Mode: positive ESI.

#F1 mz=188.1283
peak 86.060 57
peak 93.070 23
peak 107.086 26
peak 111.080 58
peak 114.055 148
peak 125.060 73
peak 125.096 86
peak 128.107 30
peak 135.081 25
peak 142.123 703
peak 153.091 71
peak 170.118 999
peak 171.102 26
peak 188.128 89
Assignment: Ion C9H18NO3+, likely [M+H]+ of C9H17NO3; structure open. (p = 0.93). RT = 120 s.
Fragment ions: 188.128 precursor | 170.118 C9H16NO2+ | 153.091 C9H13O2+ | 142.123 C8H16NO+ | 125.096 C8H13O+ | 125.060 C7H9O2+ | 114.055 C5H8NO2+ | 111.080 C7H11O+ | 86.060 C4H8NO+
Structure candidates for C9H17NO3 [M+H]+, most likely first: 8-amino-7-oxononanoic acid, CC(N)C(=O)CCCCCC(=O)O 28% | none of these 72%

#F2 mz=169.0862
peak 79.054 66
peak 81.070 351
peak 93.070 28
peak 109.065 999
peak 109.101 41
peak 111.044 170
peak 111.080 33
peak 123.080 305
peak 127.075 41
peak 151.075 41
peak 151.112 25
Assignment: Ion formula C9H13O3+; adduct and structure open. (p = 1.00). RT = 121 s.
Fragment ions: 151.075 C9H11O2+ | 127.075 C7H11O2+ | 111.044 C6H7O2+ | 109.065 C7H9O+ | 81.070 C6H9+ | 79.054 C6H7+

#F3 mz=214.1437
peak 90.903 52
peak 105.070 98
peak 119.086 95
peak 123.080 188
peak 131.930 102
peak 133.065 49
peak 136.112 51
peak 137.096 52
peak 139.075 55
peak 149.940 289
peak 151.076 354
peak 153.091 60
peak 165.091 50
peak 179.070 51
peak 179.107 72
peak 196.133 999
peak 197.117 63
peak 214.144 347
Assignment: Ion C11H20NO3+, likely [M+H]+ of C11H19NO3; structure open. (p = 0.83). RT = 126 s.
Fragment ions: 214.144 precursor | 197.117 C11H17O3+ | 196.133 C11H18NO2+ | 179.107 C11H15O2+ | 165.091 C10H13O2+ | 153.091 C9H13O2+ | 151.076 C9H11O2+ | 139.075 C8H11O2+ | 137.096 C9H13O+ | 136.112 C9H14N+ | 133.065 C9H9O+ | 119.086 C9H11+ | 105.070 C8H9+

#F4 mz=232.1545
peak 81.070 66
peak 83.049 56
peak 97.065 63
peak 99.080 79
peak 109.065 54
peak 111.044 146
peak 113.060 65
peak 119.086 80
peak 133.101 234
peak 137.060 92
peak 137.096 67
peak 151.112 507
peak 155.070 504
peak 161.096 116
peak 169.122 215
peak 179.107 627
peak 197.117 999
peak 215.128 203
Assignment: Level 3: related to the [M+NH4]+ ion of 3-(5,6-dihydroxyheptyl)-4-methyl-2H-furan-5-one, CC1=C(CCCCC(O)C(C)O)COC1=O, with -CH2 (-14.0157 Da). (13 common, 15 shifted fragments) So [M+NH4]+ of C11H18O4. The formula is firmer than the structure. RT = 128 s.
Fragment ions: 215.128 C11H19O4+ | 197.117 C11H17O3+ | 179.107 C11H15O2+ | 161.096 C11H13O+ | 155.070 C8H11O3+ | 151.112 C10H15O+ | 137.096 C9H13O+ | 137.060 C8H9O2+ | 133.101 C10H13+ | 119.086 C9H11+ | 111.044 C6H7O2+ | 109.065 C7H9O+ | 97.065 C6H9O+ | 83.049 C5H7O+ | 81.070 C6H9+

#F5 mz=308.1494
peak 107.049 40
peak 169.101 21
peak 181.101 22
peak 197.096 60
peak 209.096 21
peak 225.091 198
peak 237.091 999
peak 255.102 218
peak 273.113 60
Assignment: Ion formula C16H22NO5+; adduct and structure open. (p = 1.00). RT = 130 s.
Fragment ions: 273.113 C16H17O4+ | 255.102 C16H15O3+ | 237.091 C16H13O2+ | 225.091 C15H13O2+ | 197.096 C14H13O+ | 107.049 C7H7O+

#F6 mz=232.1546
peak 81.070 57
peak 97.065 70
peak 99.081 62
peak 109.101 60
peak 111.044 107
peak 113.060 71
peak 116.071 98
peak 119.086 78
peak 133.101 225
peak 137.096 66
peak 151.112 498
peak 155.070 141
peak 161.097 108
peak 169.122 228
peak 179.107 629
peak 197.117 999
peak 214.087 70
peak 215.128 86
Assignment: Ion formula C11H22NO4+; adduct and structure open. (p = 1.00). RT = 133 s.
Fragment ions: 215.128 C11H19O4+ | 197.117 C11H17O3+ | 179.107 C11H15O2+ | 169.122 C10H17O2+ | 161.097 C11H13O+ | 155.070 C8H11O3+ | 151.112 C10H15O+ | 137.096 C9H13O+ | 133.101 C10H13+ | 119.086 C9H11+ | 113.060 C6H9O2+ | 111.044 C6H7O2+ | 109.101 C8H13+ | 99.081 C6H11O+ | 97.065 C6H9O+ | 81.070 C6H9+

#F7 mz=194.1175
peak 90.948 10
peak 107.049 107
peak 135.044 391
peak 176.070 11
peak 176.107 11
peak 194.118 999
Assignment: Ion formula C11H16NO2+; adduct and structure open. (p = 1.00). RT = 134 s.
Fragment ions: 194.118 precursor | 135.044 C8H7O2+ | 107.049 C7H7O+

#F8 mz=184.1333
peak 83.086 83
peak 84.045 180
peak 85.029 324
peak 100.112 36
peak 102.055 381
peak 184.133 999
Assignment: Ion C10H18NO2+, likely [M+H]+ of C10H17NO2; structure open. (p = 0.96). RT = 135 s.
Fragment ions: 184.133 precursor | 102.055 C4H8NO2+ | 100.112 C6H14N+ | 85.029 C4H5O2+ | 84.045 C4H6NO+ | 83.086 C6H11+
Structure candidates for C10H17NO2 [M+H]+, most likely first: N-cyclohexyl-3-oxobutanamide, CC(=O)CC(=O)NC1CCCCC1 8% | 4-(cyclohexylamino)but-2-enoic acid, O=C(O)C=CCNC1CCCCC1 6% | none of these 86%

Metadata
Source: Marinobacter
MS platform: Q Exactive
Preparation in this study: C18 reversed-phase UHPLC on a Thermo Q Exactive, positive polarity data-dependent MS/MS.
Treatment: iron 3 mM
Dataset: Bacterial inhibitory zone exp 20190118
Repository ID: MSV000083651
